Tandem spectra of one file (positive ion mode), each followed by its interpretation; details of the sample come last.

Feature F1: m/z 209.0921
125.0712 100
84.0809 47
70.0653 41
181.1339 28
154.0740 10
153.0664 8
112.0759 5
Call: Ion formula probably C10H13N2O3+. Energy setting: 30.
Peak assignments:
- 70.0653: C4H8N+ (loss of C6H5NO3)
- 84.0809: C5H10N+ (loss of C5H3NO3)
- 112.0759: C6H10NO+ (loss of C4H3NO2)
- 125.0712: C6H9N2O+ (loss of C4H4O2)
- 153.0664: C7H9N2O2+ (loss of C3H4O)

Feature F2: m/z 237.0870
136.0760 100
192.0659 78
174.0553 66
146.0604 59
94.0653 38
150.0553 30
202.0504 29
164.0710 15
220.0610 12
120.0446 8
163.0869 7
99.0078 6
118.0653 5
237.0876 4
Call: [M+H]+, C11H12N2O4, NC(CC(=O)c1ccccc1NC=O)C(=O)O, Formylkynurenine [level 2]. Compound class: Organic oxygen compounds > Organooxygen compounds. Energy setting: 30.
Peak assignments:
- 94.0653: C6H8N+ (loss of C5H5NO4)
- 99.0078: C4H3O3+ (loss of C7H10N2O)
- 118.0653: C8H8N+ (loss of C3H5NO4)
- 120.0446: C7H6NO+ (loss of C4H7NO3)
- 136.0760: C8H10NO+ (loss of C3H3NO3)
- 146.0604: C9H8NO+ (loss of C2H5NO3)
- 150.0553: C8H8NO2+ (loss of C3H5NO2)
- 163.0869: C9H11N2O+ (loss of C2H2O3)
- 164.0710: C9H10NO2+ (loss of C2H3NO2)
- 174.0553: C10H8NO2+ (loss of CH5NO2)
- 192.0659: C10H10NO3+ (loss of CH3NO)
- 202.0504: C11H8NO3+ (loss of H2O + NH3)
- 220.0610: C11H10NO4+ (loss of NH3)
- 237.0876: precursor

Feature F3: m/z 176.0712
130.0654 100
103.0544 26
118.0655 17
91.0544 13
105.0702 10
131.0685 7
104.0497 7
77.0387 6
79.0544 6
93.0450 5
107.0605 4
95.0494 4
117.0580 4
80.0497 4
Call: Ion C10H10NO2+, likely [M+H]+ of C10H9NO2; structure open. Energy setting: 90.
Peak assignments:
- 77.0387: C6H5+ (loss of C4H5NO2)
- 79.0544: C6H7+ (loss of C4H3NO2)
- 91.0544: C7H7+ (loss of C3H3NO2)
- 95.0494: C6H7O+ (loss of C4H3NO)
- 103.0544: C8H7+ (loss of C2H3NO2)
- 104.0497: C7H6N+ (loss of C3H4O2)
- 105.0702: C8H9+ (loss of C2HNO2)
- 118.0655: C8H8N+ (loss of C2H2O2)
- 130.0654: C9H8N+ (loss of CH2O2)

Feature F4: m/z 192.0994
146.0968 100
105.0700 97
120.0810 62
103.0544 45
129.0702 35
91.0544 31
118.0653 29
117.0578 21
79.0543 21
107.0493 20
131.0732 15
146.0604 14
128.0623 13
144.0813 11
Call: The ion is C11H14NO2+. Energy setting: 60.
Peak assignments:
- 79.0543: C6H7+ (loss of C5H7NO2)
- 91.0544: C7H7+ (loss of C4H7NO2)
- 103.0544: C8H7+ (loss of C3H7NO2)
- 105.0700: C8H9+ (loss of C3H5NO2)
- 107.0493: C7H7O+ (loss of C4H7NO)
- 117.0578: C8H7N+•
- 118.0653: C8H8N+ (loss of C3H6O2)
- 120.0810: C8H10N+ (loss of C3H4O2)
- 128.0623: C10H8+•
- 129.0702: C10H9+ (loss of CH5NO2)
- 131.0732: C9H9N+•
- 144.0813: C10H10N+ (loss of CH4O2)
- 146.0604: C9H8NO+ (loss of C2H6O)
- 146.0968: C10H12N+ (loss of CH2O2)

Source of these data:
Organism: Bacteroides uniformis
MS platform: Thermo Orbitrap Exploris 480
Material: culture supernatant
Medium: tryptic soy broth
Strain: strain H1
Sample metadata: sample source: Human gut bacteria; chromatography: Reversed phase; CORTECS UPLC T3 (50 x 2.1mm, 1.6um)
Project: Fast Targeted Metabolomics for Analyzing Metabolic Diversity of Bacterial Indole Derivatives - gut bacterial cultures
